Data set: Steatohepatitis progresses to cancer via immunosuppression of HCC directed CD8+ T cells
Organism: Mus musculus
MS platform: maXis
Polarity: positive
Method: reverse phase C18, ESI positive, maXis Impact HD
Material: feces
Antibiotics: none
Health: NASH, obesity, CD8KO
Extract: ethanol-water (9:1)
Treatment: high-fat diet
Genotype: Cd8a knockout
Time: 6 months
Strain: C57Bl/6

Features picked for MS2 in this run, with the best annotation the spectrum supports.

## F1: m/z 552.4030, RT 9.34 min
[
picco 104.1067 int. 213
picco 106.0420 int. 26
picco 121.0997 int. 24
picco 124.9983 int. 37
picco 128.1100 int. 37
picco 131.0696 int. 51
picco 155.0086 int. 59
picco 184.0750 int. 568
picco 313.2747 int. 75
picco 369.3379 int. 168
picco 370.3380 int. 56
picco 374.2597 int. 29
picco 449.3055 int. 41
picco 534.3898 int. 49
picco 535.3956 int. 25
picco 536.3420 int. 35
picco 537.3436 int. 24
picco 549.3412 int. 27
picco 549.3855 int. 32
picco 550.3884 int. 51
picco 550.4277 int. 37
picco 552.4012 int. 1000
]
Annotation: LPC 20:0, C28H58NO7P, [M+H]+; lysophosphatidylcholine by its class-specific fragments.
Peak formulas, by exact mass: 552.4012 = C28H59NO7P+ (precursor); 534.3898 = C28H57NO6P+ (loss of H2O); 449.3055 = C23H46O6P+; 369.3379 = C23H45O3+; 313.2747 = C19H37O3+; 131.0696 = C6H11O3+; 104.1067 = C5H14NO+

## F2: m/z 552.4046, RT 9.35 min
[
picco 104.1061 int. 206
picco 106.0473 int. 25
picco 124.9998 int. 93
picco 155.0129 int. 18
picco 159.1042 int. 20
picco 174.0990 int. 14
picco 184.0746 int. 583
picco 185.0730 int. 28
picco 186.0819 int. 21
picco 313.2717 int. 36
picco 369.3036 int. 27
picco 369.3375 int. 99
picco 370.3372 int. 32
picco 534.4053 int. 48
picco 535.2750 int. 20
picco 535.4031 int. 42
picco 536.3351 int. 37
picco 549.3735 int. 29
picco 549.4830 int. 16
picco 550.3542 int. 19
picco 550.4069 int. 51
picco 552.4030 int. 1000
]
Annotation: LPC 20:0, C28H58NO7P, [M+H]+; lysophosphatidylcholine by its class-specific fragments.
Peak formulas, by exact mass: 552.4030 = C28H59NO7P+ (precursor); 369.3375 = C23H45O3+; 124.9998 = C2H6O4P+; 104.1061 = C5H14NO+

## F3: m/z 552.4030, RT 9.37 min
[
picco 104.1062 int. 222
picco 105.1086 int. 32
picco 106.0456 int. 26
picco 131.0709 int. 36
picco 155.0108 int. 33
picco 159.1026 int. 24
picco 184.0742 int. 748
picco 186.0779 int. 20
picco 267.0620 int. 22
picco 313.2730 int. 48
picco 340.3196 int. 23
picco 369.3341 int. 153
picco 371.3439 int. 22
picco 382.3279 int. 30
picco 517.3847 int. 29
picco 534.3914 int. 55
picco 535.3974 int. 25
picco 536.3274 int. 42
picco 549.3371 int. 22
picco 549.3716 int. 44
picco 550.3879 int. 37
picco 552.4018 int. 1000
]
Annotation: Level 3: LPC 20:0 | C28H58NO7P | [M+H]+. The spectrum gives chain length, not branching or attachment site.
Peak formulas, by exact mass: 552.4018 = C28H59NO7P+ (precursor); 534.3914 = C28H57NO6P+ (loss of H2O); 369.3341 = C23H45O3+; 313.2730 = C19H37O3+; 184.0742 = C5H15NO4P+; 155.0108 = C3H8O5P+; 131.0709 = C6H11O3+; 104.1062 = C5H14NO+

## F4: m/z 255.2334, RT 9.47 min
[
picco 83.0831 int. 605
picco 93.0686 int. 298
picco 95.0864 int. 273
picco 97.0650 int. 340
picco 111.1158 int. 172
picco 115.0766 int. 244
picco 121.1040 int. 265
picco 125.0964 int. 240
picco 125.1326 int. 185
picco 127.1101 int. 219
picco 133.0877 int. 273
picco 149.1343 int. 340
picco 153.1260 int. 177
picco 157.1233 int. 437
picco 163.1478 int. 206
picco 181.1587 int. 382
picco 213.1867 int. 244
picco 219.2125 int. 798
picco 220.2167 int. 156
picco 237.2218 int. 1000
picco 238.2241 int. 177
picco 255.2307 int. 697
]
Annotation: The ion is C16H31O2+. (p = 0.98).
Peak formulas, by exact mass: 255.2307 = C16H31O2+ (precursor); 237.2218 = C16H29O+ (loss of H2O); 219.2125 = C16H27+ (loss of 2 H2O); 213.1867 = C13H25O2+ (loss of C3H6); 181.1587 = C12H21O+ (loss of C4H10O); 157.1233 = C9H17O2+ (loss of C7H14); 125.1326 = C9H17+; 125.0964 = C8H13O+; 115.0766 = C6H11O2+; 111.1158 = C8H15+; 97.0650 = C6H9O+; 95.0864 = C7H11+

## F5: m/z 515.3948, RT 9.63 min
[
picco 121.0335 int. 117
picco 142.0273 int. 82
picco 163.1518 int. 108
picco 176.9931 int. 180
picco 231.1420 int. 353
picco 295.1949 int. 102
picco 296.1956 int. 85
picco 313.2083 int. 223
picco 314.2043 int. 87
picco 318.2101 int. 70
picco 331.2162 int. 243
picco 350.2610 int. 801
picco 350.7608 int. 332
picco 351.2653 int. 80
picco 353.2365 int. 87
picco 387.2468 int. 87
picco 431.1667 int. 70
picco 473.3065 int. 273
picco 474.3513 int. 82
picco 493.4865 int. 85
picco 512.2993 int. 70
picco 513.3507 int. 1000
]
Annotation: Unassigned.

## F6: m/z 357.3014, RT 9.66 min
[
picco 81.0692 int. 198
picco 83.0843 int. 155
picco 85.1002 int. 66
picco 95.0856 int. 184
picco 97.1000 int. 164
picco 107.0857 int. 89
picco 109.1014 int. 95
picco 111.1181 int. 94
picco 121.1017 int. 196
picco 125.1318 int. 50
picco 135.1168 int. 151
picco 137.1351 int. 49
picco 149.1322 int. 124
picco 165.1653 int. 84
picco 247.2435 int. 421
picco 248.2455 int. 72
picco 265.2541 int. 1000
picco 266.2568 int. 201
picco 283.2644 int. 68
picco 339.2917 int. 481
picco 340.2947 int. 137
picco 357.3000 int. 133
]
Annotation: Lipid MG 18:1 (C21H40O4, [M+H]+), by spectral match. The chain is known only by its carbons and double bonds.
Peak formulas, by exact mass: 357.3000 = C21H41O4+ (precursor); 339.2917 = C21H39O3+ (loss of H2O); 283.2644 = C18H35O2+ (loss of C3H6O2); 265.2541 = C18H33O+ (loss of C3H8O3); 247.2435 = C18H31+; 165.1653 = C12H21+; 149.1322 = C11H17+; 135.1168 = C10H15+; 125.1318 = C9H17+; 121.1017 = C9H13+; 111.1181 = C8H15+; 109.1014 = C8H13+; 107.0857 = C8H11+; 95.0856 = C7H11+; 85.1002 = C6H13+; 81.0692 = C6H9+

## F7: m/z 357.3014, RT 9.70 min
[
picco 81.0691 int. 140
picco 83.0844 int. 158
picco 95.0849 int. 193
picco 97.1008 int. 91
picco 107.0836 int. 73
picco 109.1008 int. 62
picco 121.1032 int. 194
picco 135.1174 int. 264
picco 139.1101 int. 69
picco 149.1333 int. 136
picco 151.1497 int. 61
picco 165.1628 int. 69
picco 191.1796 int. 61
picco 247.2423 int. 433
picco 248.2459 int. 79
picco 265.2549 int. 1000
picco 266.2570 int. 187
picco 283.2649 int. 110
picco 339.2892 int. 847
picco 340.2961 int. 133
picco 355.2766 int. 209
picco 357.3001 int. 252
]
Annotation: C21H40O4, seen as [M+H]+: MG 18:1. Double-bond position and branching are not determined.
Peak formulas, by exact mass: 357.3001 = C21H41O4+ (precursor); 339.2892 = C21H39O3+ (loss of H2O); 283.2649 = C18H35O2+ (loss of C3H6O2); 265.2549 = C18H33O+ (loss of C3H8O3); 247.2423 = C18H31+; 191.1796 = C14H23+; 165.1628 = C12H21+; 151.1497 = C11H19+; 149.1333 = C11H17+; 135.1174 = C10H15+; 109.1008 = C8H13+; 97.1008 = C7H13+; 95.0849 = C7H11+; 83.0844 = C6H11+; 81.0691 = C6H9+

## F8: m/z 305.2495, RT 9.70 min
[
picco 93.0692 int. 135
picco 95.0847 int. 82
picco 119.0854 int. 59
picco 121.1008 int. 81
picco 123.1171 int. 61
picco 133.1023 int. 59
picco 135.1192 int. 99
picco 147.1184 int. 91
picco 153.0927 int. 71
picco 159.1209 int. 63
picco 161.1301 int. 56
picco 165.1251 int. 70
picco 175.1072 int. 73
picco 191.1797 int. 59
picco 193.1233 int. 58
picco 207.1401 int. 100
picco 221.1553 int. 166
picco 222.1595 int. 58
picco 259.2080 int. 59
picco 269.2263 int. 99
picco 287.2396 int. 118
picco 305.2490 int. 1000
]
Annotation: The ion is C20H33O2+. (p = 1.00).
Peak formulas, by exact mass: 305.2490 = C20H33O2+ (precursor); 287.2396 = C20H31O+ (loss of H2O); 269.2263 = C20H29+ (loss of 2 H2O); 259.2080 = C18H27O+ (loss of C2H6O); 221.1553 = C14H21O2+ (loss of C6H12); 207.1401 = C13H19O2+ (loss of C7H14); 193.1233 = C12H17O2+; 191.1797 = C14H23+; 153.0927 = C9H13O2+; 147.1184 = C11H15+; 133.1023 = C10H13+; 123.1171 = C9H15+; 121.1008 = C9H13+; 119.0854 = C9H11+; 95.0847 = C7H11+; 93.0692 = C7H9+

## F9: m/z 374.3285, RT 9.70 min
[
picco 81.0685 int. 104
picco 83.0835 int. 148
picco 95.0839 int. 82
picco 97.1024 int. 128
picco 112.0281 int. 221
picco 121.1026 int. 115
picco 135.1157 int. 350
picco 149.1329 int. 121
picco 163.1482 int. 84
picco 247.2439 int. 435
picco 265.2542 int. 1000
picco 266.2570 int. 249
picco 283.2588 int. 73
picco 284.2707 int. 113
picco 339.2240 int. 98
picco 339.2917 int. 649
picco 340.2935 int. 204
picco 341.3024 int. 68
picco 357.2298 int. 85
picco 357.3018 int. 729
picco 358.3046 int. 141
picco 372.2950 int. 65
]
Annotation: [M+NH4]+ of MG 18:1, C21H40O4. (p = 0.90).
Peak formulas, by exact mass: 357.3018 = C21H41O4+ (loss of NH3); 339.2917 = C21H39O3+ (loss of H2O + NH3); 265.2542 = C18H33O+; 247.2439 = C18H31+; 163.1482 = C12H19+; 149.1329 = C11H17+; 121.1026 = C9H13+; 97.1024 = C7H13+

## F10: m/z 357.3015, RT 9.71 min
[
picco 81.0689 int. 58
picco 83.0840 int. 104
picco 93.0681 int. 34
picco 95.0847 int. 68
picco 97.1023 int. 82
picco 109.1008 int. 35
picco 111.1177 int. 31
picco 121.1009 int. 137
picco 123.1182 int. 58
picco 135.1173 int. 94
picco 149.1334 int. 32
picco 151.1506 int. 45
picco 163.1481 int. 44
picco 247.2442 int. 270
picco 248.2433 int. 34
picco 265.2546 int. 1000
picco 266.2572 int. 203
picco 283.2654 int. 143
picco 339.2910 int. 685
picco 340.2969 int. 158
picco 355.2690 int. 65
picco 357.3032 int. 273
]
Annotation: [M+H]+ of MG 18:1, C21H40O4; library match, given at the level the spectrum supports. The chain is known only by its carbons and double bonds. Possibly an in-source product of F9.
Peak formulas, by exact mass: 357.3032 = C21H41O4+ (precursor); 339.2910 = C21H39O3+ (loss of H2O); 283.2654 = C18H35O2+ (loss of C3H6O2); 265.2546 = C18H33O+ (loss of C3H8O3); 247.2442 = C18H31+; 163.1481 = C12H19+; 149.1334 = C11H17+; 135.1173 = C10H15+; 123.1182 = C9H15+; 121.1009 = C9H13+; 111.1177 = C8H15+; 109.1008 = C8H13+; 97.1023 = C7H13+; 95.0847 = C7H11+; 81.0689 = C6H9+

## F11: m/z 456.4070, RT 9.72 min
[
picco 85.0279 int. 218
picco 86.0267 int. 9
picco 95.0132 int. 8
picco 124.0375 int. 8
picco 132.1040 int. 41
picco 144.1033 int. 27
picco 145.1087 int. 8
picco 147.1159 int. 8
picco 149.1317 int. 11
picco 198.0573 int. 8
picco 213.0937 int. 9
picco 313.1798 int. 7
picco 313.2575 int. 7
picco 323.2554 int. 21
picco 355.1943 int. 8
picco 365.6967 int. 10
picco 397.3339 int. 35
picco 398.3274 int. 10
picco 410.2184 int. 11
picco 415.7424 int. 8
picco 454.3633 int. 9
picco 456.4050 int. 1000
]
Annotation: Lipid: CAR 20:0 (C27H53NO4, [M+H]+). The spectrum gives chain length, not branching or attachment site.
Peak formulas, by exact mass: 456.4050 = C27H54NO4+ (precursor); 398.3274 = C23H44NO4+ (loss of C4H10); 397.3339 = C24H45O4+ (loss of C3H9N); 149.1317 = C11H17+; 144.1033 = C7H14NO2+; 85.0279 = C4H5O2+

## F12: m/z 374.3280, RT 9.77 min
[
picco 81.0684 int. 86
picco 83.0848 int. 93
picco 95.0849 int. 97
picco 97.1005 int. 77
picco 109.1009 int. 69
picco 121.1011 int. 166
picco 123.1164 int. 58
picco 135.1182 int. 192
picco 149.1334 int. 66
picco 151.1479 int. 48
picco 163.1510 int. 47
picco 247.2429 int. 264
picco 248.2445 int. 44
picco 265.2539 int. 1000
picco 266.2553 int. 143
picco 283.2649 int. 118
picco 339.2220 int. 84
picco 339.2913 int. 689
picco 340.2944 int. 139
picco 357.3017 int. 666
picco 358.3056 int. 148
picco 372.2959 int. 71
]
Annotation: [M+NH4]+ of MG 18:1, C21H40O4. (p = 0.93).
Peak formulas, by exact mass: 357.3017 = C21H41O4+ (loss of NH3); 339.2913 = C21H39O3+ (loss of H2O + NH3); 283.2649 = C18H35O2+ (loss of C3H9NO2); 265.2539 = C18H33O+; 247.2429 = C18H31+; 151.1479 = C11H19+; 149.1334 = C11H17+; 135.1182 = C10H15+; 123.1164 = C9H15+; 121.1011 = C9H13+; 109.1009 = C8H13+; 97.1005 = C7H13+; 95.0849 = C7H11+; 83.0848 = C6H11+
